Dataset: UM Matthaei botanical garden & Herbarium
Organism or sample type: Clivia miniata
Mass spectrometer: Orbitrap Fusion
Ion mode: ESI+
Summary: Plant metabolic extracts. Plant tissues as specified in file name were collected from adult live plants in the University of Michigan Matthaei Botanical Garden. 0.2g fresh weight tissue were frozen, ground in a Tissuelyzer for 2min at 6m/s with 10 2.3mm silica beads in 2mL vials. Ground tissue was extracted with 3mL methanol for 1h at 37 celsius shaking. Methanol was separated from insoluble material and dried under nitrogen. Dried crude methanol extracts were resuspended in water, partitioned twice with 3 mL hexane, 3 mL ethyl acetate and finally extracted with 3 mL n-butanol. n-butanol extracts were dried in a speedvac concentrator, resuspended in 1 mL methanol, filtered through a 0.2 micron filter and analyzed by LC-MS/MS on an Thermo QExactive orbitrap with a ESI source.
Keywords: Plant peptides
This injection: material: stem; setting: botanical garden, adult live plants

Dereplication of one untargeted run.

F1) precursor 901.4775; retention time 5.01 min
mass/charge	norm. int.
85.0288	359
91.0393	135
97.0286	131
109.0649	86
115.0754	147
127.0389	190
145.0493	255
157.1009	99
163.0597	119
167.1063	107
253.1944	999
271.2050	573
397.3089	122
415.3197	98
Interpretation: Ion formula C45H73O18+; adduct and structure open.
Annotated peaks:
  415.3197 = C27H43O3+
  397.3089 = C27H41O2+
  271.2050 = C19H27O+
  253.1944 = C19H25+
  167.1063 = C10H15O2+
  163.0597 = C6H11O5+
  157.1009 = C12H13+
  145.0493 = C6H9O4+
  127.0389 = C6H7O3+
  115.0754 = C6H11O2+
  109.0649 = C7H9O+
  97.0286 = C5H5O2+
  91.0393 = C3H7O3+
  85.0288 = C4H5O2+

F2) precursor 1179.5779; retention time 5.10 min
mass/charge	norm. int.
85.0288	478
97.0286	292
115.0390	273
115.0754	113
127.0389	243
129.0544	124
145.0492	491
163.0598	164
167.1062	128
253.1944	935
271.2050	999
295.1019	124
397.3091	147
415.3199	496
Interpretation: Ion formula C56H91O26+; adduct and structure open. This ion alone may not settle the call.
Annotated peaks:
  415.3199 = C27H43O3+
  397.3091 = C27H41O2+
  295.1019 = C11H19O9+
  271.2050 = C19H27O+
  253.1944 = C19H25+
  167.1062 = C10H15O2+
  163.0598 = C6H11O5+
  145.0492 = C6H9O4+
  129.0544 = C6H9O3+
  127.0389 = C6H7O3+
  115.0754 = C6H11O2+
  115.0390 = C5H7O3+
  97.0286 = C5H5O2+
  85.0288 = C4H5O2+

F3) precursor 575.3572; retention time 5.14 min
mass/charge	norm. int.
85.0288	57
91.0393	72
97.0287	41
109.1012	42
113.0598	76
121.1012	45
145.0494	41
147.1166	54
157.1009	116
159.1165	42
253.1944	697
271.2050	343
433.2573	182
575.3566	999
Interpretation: Ion formula C33H51O8+; adduct and structure open.
Annotated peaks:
  575.3566 = precursor
  433.2573 = C25H37O6+
  271.2050 = C19H27O+
  253.1944 = C19H25+
  159.1165 = C12H15+
  157.1009 = C12H13+
  147.1166 = C11H15+
  145.0494 = C6H9O4+
  121.1012 = C9H13+
  113.0598 = C6H9O2+
  109.1012 = C8H13+
  97.0287 = C5H5O2+
  91.0393 = C3H7O3+
  85.0288 = C4H5O2+

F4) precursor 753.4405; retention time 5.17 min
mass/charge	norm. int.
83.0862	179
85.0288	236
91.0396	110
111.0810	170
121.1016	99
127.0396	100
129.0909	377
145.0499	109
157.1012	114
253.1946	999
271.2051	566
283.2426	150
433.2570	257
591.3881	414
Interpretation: Ion formula C40H65O13+; adduct and structure open.
Annotated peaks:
  591.3881 = C34H55O8+
  433.2570 = C25H37O6+
  283.2426 = C21H31+
  271.2051 = C19H27O+
  253.1946 = C19H25+
  157.1012 = C12H13+
  145.0499 = C6H9O4+
  129.0909 = C7H13O2+
  127.0396 = C6H7O3+
  121.1016 = C9H13+
  111.0810 = C7H11O+
  91.0396 = C3H7O3+
  85.0288 = C4H5O2+
  83.0862 = C6H11+

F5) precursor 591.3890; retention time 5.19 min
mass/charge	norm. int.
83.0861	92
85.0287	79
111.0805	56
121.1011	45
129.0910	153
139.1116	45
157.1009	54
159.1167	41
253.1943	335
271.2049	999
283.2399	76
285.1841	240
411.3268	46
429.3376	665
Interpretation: Ion formula C34H55O8+; adduct and structure open.
Annotated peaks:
  429.3376 = C28H45O3+
  411.3268 = C28H43O2+
  285.1841 = C19H25O2+
  271.2049 = C19H27O+
  253.1943 = C19H25+
  159.1167 = C12H15+
  157.1009 = C12H13+
  139.1116 = C9H15O+
  129.0910 = C7H13O2+
  121.1011 = C9H13+
  111.0805 = C7H11O+
  85.0287 = C4H5O2+
  83.0861 = C6H11+

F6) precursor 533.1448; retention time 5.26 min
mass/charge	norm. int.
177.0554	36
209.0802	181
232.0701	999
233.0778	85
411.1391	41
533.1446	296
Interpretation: No confident match or formula.

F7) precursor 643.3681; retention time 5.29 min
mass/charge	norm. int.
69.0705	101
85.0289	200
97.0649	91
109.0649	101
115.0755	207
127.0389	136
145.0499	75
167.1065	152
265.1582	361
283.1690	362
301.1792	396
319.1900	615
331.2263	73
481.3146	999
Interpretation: Ion C33H55O12+, likely [M+H]+ of C33H54O12; structure open.
Annotated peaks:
  481.3146 = C27H45O7+
  331.2263 = C21H31O3+
  319.1900 = C19H27O4+
  301.1792 = C19H25O3+
  283.1690 = C19H23O2+
  265.1582 = C19H21O+
  167.1065 = C10H15O2+
  145.0499 = C6H9O4+
  127.0389 = C6H7O3+
  115.0755 = C6H11O2+
  109.0649 = C7H9O+
  97.0649 = C6H9O+
  85.0289 = C4H5O2+
  69.0705 = C5H9+

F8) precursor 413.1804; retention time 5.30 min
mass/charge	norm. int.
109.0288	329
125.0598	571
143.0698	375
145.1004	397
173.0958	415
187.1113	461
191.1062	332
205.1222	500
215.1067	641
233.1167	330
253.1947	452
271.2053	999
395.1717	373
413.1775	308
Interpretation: Ion formula C20H29O9+; adduct and structure open.
Annotated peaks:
  413.1775 = precursor
  395.1717 = C20H27O8+
  233.1167 = C14H17O3+
  215.1067 = C14H15O2+
  205.1222 = C13H17O2+
  191.1062 = C12H15O2+
  187.1113 = C13H15O+
  173.0958 = C12H13O+
  145.1004 = C11H13+
  143.0698 = C7H11O3+
  125.0598 = C7H9O2+
  109.0288 = C6H5O2+

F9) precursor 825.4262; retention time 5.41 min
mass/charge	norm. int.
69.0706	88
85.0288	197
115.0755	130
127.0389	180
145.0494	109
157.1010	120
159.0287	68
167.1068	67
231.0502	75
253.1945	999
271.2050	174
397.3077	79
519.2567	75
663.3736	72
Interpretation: Ion formula C42H65O16+; adduct and structure open.
Annotated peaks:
  663.3736 = C36H55O11+
  519.2567 = C28H39O9+
  271.2050 = C19H27O+
  253.1945 = C19H25+
  231.0502 = C9H11O7+
  167.1068 = C10H15O2+
  159.0287 = C6H7O5+
  157.1010 = C12H13+
  145.0494 = C6H9O4+
  127.0389 = C6H7O3+
  115.0755 = C6H11O2+
  85.0288 = C4H5O2+
  69.0706 = C5H9+

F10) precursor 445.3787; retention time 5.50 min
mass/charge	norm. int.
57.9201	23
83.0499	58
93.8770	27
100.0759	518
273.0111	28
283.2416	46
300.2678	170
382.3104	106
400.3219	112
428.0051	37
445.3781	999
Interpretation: Ion C28H49N2O2+, likely [M+H]+ of C28H48N2O2; structure open.
Annotated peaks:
  445.3781 = precursor
  400.3219 = C26H42NO2+
  382.3104 = C26H40NO+
  300.2678 = C21H34N+
  283.2416 = C21H31+
  100.0759 = C5H10NO+
  83.0499 = C5H7O+

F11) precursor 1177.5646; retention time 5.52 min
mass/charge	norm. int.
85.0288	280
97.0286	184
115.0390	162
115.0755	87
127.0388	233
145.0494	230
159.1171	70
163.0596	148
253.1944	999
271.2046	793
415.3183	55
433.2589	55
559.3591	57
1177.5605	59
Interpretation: Ion formula C56H89O26+; adduct and structure open.
Chance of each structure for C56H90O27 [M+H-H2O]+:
  CC1=C(CCC(C)COC2OC(CO)C(O)C(O)C2O)OC2CC3C4CC=C5CC(OC6OC(CO)C(OC7OC(CO)C(O)C(OC8OCC(O)C(O)C8O)C7OC7OC(CO)C(O)C(O)C7O)C(O)C6O)CCC5(C)C4CCC3(C)C12 18%
  none of these 82%
Annotated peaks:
  1177.5605 = precursor
  433.2589 = C25H37O6+
  271.2046 = C19H27O+
  253.1944 = C19H25+
  163.0596 = C6H11O5+
  159.1171 = C12H15+
  145.0494 = C6H9O4+
  127.0388 = C6H7O3+
  115.0755 = C6H11O2+
  115.0390 = C5H7O3+
  97.0286 = C5H5O2+
  85.0288 = C4H5O2+

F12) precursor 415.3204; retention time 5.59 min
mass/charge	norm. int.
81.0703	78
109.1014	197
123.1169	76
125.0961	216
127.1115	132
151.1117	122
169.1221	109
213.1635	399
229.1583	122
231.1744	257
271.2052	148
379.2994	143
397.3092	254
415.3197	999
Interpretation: Ion formula C27H43O3+; adduct and structure open.
Annotated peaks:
  415.3197 = precursor
  397.3092 = C27H41O2+
  379.2994 = C27H39O+
  271.2052 = C19H27O+
  231.1744 = C16H23O+
  229.1583 = C16H21O+
  213.1635 = C16H21+
  169.1221 = C10H17O2+
  151.1117 = C10H15O+
  127.1115 = C8H15O+
  125.0961 = C8H13O+
  123.1169 = C9H15+
  109.1014 = C8H13+
  81.0703 = C6H9+

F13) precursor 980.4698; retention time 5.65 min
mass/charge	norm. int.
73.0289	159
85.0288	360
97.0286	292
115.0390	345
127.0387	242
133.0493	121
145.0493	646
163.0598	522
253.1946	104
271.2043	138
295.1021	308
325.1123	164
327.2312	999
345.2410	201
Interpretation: Ion C45H74NO22+, likely [M+NH4]+ of C45H70O22; structure open.
Annotated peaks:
  345.2410 = C22H33O3+
  327.2312 = C22H31O2+
  325.1123 = C12H21O10+
  295.1021 = C11H19O9+
  253.1946 = C19H25+
  163.0598 = C6H11O5+
  145.0493 = C6H9O4+
  133.0493 = C5H9O4+
  127.0387 = C6H7O3+
  115.0390 = C5H7O3+
  97.0286 = C5H5O2+
  85.0288 = C4H5O2+
  73.0289 = C3H5O2+

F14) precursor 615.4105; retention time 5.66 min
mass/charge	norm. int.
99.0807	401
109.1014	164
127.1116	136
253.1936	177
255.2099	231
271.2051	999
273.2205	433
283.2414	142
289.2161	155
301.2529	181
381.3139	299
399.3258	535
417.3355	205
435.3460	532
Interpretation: Ion C33H59O10+, likely [M+H]+ of C33H58O10; structure open.
Annotated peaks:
  435.3460 = C27H47O4+
  417.3355 = C27H45O3+
  301.2529 = C21H33O+
  289.2161 = C19H29O2+
  283.2414 = C21H31+
  273.2205 = C19H29O+
  271.2051 = C19H27O+
  255.2099 = C19H27+
  127.1116 = C8H15O+
  109.1014 = C8H13+
  99.0807 = C6H11O+

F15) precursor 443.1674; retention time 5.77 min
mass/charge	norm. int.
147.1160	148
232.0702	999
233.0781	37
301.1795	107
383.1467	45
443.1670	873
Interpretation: Ion C22H28NaO8+, likely [M+Na]+ of C22H28O8; structure open.
Chance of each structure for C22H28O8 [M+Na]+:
  COc1cc(CC(CO)Oc2c(OC)cc(C=CCO)cc2OC)cc(OC)c1O 18%
  none of these 82%
Annotated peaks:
  443.1670 = precursor
  383.1467 = C20H24NaO6+
  301.1795 = C19H25O3+
  232.0702 = C11H13NaO4+•
  147.1160 = C11H15+

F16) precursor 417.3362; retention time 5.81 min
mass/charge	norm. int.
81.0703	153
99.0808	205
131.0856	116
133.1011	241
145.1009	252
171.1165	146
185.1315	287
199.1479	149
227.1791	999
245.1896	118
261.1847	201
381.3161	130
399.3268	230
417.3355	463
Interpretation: Ion formula C27H45O3+; adduct and structure open. Likely class: Steroids and steroid derivatives.
Annotated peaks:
  417.3355 = precursor
  399.3268 = C27H43O2+
  381.3161 = C27H41O+
  261.1847 = C17H25O2+
  245.1896 = C17H25O+
  227.1791 = C17H23+
  199.1479 = C15H19+
  171.1165 = C13H15+
  145.1009 = C11H13+
  133.1011 = C10H13+
  131.0856 = C10H11+
  99.0808 = C6H11O+
  81.0703 = C6H9+

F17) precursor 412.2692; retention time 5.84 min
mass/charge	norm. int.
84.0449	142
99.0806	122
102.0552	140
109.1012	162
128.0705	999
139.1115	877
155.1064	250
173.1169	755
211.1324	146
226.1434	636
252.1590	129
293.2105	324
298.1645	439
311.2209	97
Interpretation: Ion formula probably C22H38NO6+.
Annotated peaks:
  311.2209 = C18H31O4+
  298.1645 = C15H24NO5+
  293.2105 = C18H29O3+
  252.1590 = C14H22NO3+
  226.1434 = C12H20NO3+
  211.1324 = C12H19O3+
  173.1169 = C9H17O3+
  155.1064 = C9H15O2+
  139.1115 = C9H15O+
  128.0705 = C6H10NO2+
  109.1012 = C8H13+
  102.0552 = C4H8NO2+
  99.0806 = C6H11O+
  84.0449 = C4H6NO+

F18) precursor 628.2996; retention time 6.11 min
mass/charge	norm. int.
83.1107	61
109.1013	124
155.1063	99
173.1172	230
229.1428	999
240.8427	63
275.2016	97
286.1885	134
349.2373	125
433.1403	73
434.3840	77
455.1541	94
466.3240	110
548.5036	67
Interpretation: No confident match or formula.

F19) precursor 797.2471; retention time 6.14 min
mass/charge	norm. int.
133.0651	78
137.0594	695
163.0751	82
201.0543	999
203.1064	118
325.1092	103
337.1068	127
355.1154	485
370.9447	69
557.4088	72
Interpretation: No confident match or formula.

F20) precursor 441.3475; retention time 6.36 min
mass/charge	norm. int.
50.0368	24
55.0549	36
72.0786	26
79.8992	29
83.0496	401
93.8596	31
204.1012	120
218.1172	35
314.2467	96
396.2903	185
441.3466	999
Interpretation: Ion C28H45N2O2+, likely [M+H]+ of C28H44N2O2; structure open.
Chance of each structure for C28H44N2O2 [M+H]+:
  Pachysamine M, CC(C)=CC(=O)NC1=CCC2(C)C(CCC3C2CCC2(C)C3CCC2C(C)N(C)C)C1=O 17%
  CC=C(C)C(=O)NC1=CCC2(C)C(CCC3C2CCC2(C)C3CCC2C(C)N(C)C)C1=O 16%
  none of these 67%
Annotated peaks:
  441.3466 = precursor
  396.2903 = C26H38NO2+
  314.2467 = C21H32NO+
  218.1172 = C13H16NO2+
  204.1012 = C12H14NO2+
  83.0496 = C5H7O+
  55.0549 = C4H7+

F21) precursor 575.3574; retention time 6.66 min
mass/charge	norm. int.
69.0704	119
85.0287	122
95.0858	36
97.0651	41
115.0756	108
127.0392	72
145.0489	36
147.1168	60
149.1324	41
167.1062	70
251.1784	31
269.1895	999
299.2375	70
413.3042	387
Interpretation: Ion formula C33H51O8+; adduct and structure open. Likely class: Steroids and steroid derivatives.
Chance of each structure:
  CC1=C(CCC(C)COC2OC(CO)C(O)C(O)C2O)OC2CC3C4CCC5=CC(=O)CCC5(C)C4CCC3(C)C12 as [M+H]+ 8%
  CC(CCC1(O)OC2CC3C4CCC5=CC(=O)CCC5(C)C4CCC3(C)C2C1C)COC1OC(CO)C(O)C(O)C1O as [M+H-H2O]+ 4%
  none of these 88%
Annotated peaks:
  413.3042 = C27H41O3+
  299.2375 = C21H31O+
  269.1895 = C19H25O+
  167.1062 = C10H15O2+
  149.1324 = C11H17+
  147.1168 = C11H15+
  127.0392 = C6H7O3+
  115.0756 = C6H11O2+
  97.0651 = C6H9O+
  85.0287 = C4H5O2+
  69.0704 = C5H9+

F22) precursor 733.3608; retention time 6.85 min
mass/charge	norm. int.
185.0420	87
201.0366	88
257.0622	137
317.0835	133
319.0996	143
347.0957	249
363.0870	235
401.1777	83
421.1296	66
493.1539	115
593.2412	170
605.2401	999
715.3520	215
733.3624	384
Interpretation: Formula C41H45FN8O4 ([M+H]+), rings plus double bonds: 23. No structure assigned.
Annotated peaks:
  733.3624 = precursor
  715.3520 = C41H44FN8O3+
  605.2401 = C33H30FN8O3+
  593.2412 = C32H30FN8O3+
  257.0622 = C15H10FO3+

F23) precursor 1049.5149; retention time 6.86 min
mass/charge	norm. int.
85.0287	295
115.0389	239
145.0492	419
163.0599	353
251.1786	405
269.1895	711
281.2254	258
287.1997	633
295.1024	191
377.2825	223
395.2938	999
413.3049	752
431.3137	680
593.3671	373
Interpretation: Ion formula C50H81O23+; adduct and structure open.
Annotated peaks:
  593.3671 = C33H53O9+
  413.3049 = C27H41O3+
  395.2938 = C27H39O2+
  377.2825 = C27H37O+
  295.1024 = C11H19O9+
  287.1997 = C19H27O2+
  281.2254 = C21H29+
  269.1895 = C19H25O+
  251.1786 = C19H23+
  163.0599 = C6H11O5+
  145.0492 = C6H9O4+
  115.0389 = C5H7O3+
  85.0287 = C4H5O2+

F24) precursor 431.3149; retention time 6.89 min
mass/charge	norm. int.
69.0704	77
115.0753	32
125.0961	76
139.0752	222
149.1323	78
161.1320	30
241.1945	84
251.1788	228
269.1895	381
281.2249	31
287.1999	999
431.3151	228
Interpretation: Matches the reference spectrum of Ruscogenin. Formula C27H42O4, ion [M+H]+, structure CC1CCC2(OC1)OC1CC3C4CC=C5CC(O)CC(O)C5(C)C4CCC3(C)C1C2C. A positional isomer or stereoisomer could give the same spectrum. Co-elutes with F23, which gives this ion as a fragment: possibly formed in the source.
Annotated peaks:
  431.3151 = precursor
  287.1999 = C19H27O2+
  269.1895 = C19H25O+
  241.1945 = C18H25+
  149.1323 = C11H17+
  139.0752 = C8H11O2+
  69.0704 = C5H9+

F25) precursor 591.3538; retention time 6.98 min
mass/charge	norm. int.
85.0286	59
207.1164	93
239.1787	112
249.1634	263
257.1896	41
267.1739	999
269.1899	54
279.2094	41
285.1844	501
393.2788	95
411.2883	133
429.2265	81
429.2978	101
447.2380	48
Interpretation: Ion C33H51O9+, likely [M+H]+ of C33H50O9; structure open.
Annotated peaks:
  447.2380 = C25H35O7+
  429.2265 = C25H33O6+
  411.2883 = C27H39O3+
  393.2788 = C27H37O2+
  285.1844 = C19H25O2+
  269.1899 = C19H25O+
  267.1739 = C19H23O+
  257.1896 = C18H25O+
  249.1634 = C19H21+
  239.1787 = C18H23+
  207.1164 = C16H15+
  85.0286 = C4H5O2+

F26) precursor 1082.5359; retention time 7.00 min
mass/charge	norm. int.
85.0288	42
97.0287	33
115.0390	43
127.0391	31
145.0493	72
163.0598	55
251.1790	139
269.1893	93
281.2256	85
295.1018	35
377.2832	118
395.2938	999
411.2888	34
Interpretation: Ion C50H84NO24+, likely [M+NH4]+ of C50H80O24; structure open.
Annotated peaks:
  395.2938 = C27H39O2+
  377.2832 = C27H37O+
  281.2256 = C21H29+
  269.1893 = C19H25O+
  251.1790 = C19H23+
  163.0598 = C6H11O5+
  145.0493 = C6H9O4+
  115.0390 = C5H7O3+
  85.0288 = C4H5O2+

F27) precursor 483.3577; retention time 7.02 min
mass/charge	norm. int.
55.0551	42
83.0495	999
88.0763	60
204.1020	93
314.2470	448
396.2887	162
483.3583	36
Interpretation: Ion formula C30H47N2O3+; adduct and structure open.
Annotated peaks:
  483.3583 = precursor
  396.2887 = C26H38NO2+
  314.2470 = C21H32NO+
  204.1020 = C12H14NO2+
  88.0763 = C4H10NO+
  83.0495 = C5H7O+
  55.0551 = C4H7+

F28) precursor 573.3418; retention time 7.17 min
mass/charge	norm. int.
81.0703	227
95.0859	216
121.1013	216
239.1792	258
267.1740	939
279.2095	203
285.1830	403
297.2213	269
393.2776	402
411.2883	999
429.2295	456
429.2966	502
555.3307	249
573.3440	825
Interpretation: Ion formula C33H49O8+; adduct and structure open.
Annotated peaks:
  573.3440 = precursor
  555.3307 = C33H47O7+
  429.2295 = C25H33O6+
  411.2883 = C27H39O3+
  393.2776 = C27H37O2+
  297.2213 = C21H29O+
  267.1740 = C19H23O+
  239.1792 = C18H23+
  121.1013 = C9H13+
  95.0859 = C7H11+
  81.0703 = C6H9+

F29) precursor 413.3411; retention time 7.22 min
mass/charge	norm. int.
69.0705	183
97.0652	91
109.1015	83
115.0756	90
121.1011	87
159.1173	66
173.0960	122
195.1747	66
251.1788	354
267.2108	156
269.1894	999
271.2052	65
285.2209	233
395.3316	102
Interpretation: Ion formula C28H45O2+; adduct and structure open. Likely class: Steroids and steroid derivatives.
Annotated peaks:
  395.3316 = C28H43O+
  285.2209 = C20H29O+
  271.2052 = C19H27O+
  269.1894 = C19H25O+
  267.2108 = C20H27+
  195.1747 = C13H23O+
  173.0960 = C12H13O+
  159.1173 = C12H15+
  121.1011 = C9H13+
  115.0756 = C6H11O2+
  109.1015 = C8H13+
  97.0652 = C6H9O+
  69.0705 = C5H9+

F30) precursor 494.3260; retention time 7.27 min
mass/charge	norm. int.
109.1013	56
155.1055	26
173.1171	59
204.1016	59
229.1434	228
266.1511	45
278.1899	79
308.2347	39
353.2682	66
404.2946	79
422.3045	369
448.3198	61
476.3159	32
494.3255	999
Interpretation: Precursor ion composition C31H44NO4+; no structure assigned.
Annotated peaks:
  494.3255 = precursor
  476.3159 = C31H42NO3+
  448.3198 = C30H42NO2+
  422.3045 = C28H40NO2+
  404.2946 = C28H38NO+
  353.2682 = C21H37O4+
  308.2347 = C19H32O3+•
  278.1899 = C20H24N+
  266.1511 = C15H22O4+•
  229.1434 = C12H21O4+
  204.1016 = C12H14NO2+
  173.1171 = C9H17O3+
  109.1013 = C8H13+

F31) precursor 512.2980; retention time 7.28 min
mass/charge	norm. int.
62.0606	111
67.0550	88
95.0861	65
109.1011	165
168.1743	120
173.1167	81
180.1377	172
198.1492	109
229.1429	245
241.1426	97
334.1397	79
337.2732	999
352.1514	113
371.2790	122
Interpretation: Ion C23H47NO9P+, likely [M+H]+ of C23H46NO9P; structure open.
Annotated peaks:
  371.2790 = C21H39O5+
  352.1514 = C14H27NO7P+
  337.2732 = C21H37O3+
  241.1426 = C13H21O4+
  229.1429 = C12H21O4+
  198.1492 = C11H20NO2+
  180.1377 = C11H18NO+
  173.1167 = C9H17O3+
  168.1743 = C11H22N+
  109.1011 = C8H13+
  95.0861 = C7H11+
  67.0550 = C5H7+
  62.0606 = C2H8NO+

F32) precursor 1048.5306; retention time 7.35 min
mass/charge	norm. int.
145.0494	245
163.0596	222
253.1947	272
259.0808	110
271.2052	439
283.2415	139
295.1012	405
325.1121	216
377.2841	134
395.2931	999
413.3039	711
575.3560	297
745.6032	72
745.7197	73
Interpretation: Ion C50H82NO22+, likely [M+NH4]+ of C50H78O22; structure open.
Chance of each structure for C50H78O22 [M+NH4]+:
  C=C1CCC2(OC1)OC1CC3C4CC=C5CC(OC6OC(CO)C(OC7OC(CO)C(O)C(OC8OCC(O)C(O)C8O)C7OC7OC(CO)C(O)C(O)C7O)C(O)C6O)CCC5(C)C4CCC3(C)C1C2C 25%
  C=C1CCC2(OC1)OC1CC3C4CC=C5CC(OC6OC(CO)C(OC7OC(CO)C(O)C(OC8OC(CO)C(O)C8O)C7OC7OC(CO)C(O)C(O)C7O)C(O)C6O)CCC5(C)C4CCC3(C)C1C2C 8%
  none of these 67%
Annotated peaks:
  413.3039 = C27H41O3+
  395.2931 = C27H39O2+
  377.2841 = C27H37O+
  325.1121 = C12H21O10+
  295.1012 = C11H19O9+
  283.2415 = C21H31+
  271.2052 = C19H27O+
  259.0808 = C11H15O7+
  253.1947 = C19H25+
  163.0596 = C6H11O5+
  145.0494 = C6H9O4+

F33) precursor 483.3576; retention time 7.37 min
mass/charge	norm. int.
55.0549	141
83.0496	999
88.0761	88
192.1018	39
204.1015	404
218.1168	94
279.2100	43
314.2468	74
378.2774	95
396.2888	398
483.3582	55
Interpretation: Ion formula C30H47N2O3+; adduct and structure open.
Annotated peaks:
  483.3582 = precursor
  396.2888 = C26H38NO2+
  314.2468 = C21H32NO+
  279.2100 = C21H27+
  218.1168 = C13H16NO2+
  204.1015 = C12H14NO2+
  88.0761 = C4H10NO+
  83.0496 = C5H7O+
  55.0549 = C4H7+

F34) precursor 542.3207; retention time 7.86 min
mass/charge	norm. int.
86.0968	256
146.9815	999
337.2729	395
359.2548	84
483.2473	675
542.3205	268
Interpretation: Ion C26H50NNaO7P+, likely [M+Na]+ of C26H50NO7P; structure open.
Annotated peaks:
  542.3205 = precursor
  483.2473 = C23H41NaO7P+
  359.2548 = C21H36NaO3+
  146.9815 = C2H5NaO4P+
  86.0968 = C5H12N+

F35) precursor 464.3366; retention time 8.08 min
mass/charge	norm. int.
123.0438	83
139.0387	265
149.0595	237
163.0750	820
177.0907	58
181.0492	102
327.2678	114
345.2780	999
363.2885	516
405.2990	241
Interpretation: Ion C27H46NO5+, likely [M+NH4]+ of C27H42O5; structure open.
Annotated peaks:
  405.2990 = C25H41O4+
  363.2885 = C23H39O3+
  345.2780 = C23H37O2+
  327.2678 = C23H35O+
  181.0492 = C9H9O4+
  177.0907 = C11H13O2+
  163.0750 = C10H11O2+
  149.0595 = C9H9O2+
  139.0387 = C7H7O3+
  123.0438 = C7H7O2+

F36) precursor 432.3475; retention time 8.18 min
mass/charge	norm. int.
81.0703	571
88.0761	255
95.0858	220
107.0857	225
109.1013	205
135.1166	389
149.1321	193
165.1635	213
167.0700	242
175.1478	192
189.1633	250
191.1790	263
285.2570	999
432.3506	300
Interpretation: Ion C27H46NO3+, likely [M+H]+ of C27H45NO3; structure open.
Annotated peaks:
  432.3506 = precursor
  285.2570 = C21H33+
  191.1790 = C14H23+
  189.1633 = C14H21+
  175.1478 = C13H19+
  167.0700 = C9H11O3+
  165.1635 = C12H21+
  149.1321 = C11H17+
  135.1166 = C10H15+
  109.1013 = C8H13+
  107.0857 = C8H11+
  95.0858 = C7H11+
  88.0761 = C4H10NO+
  81.0703 = C6H9+
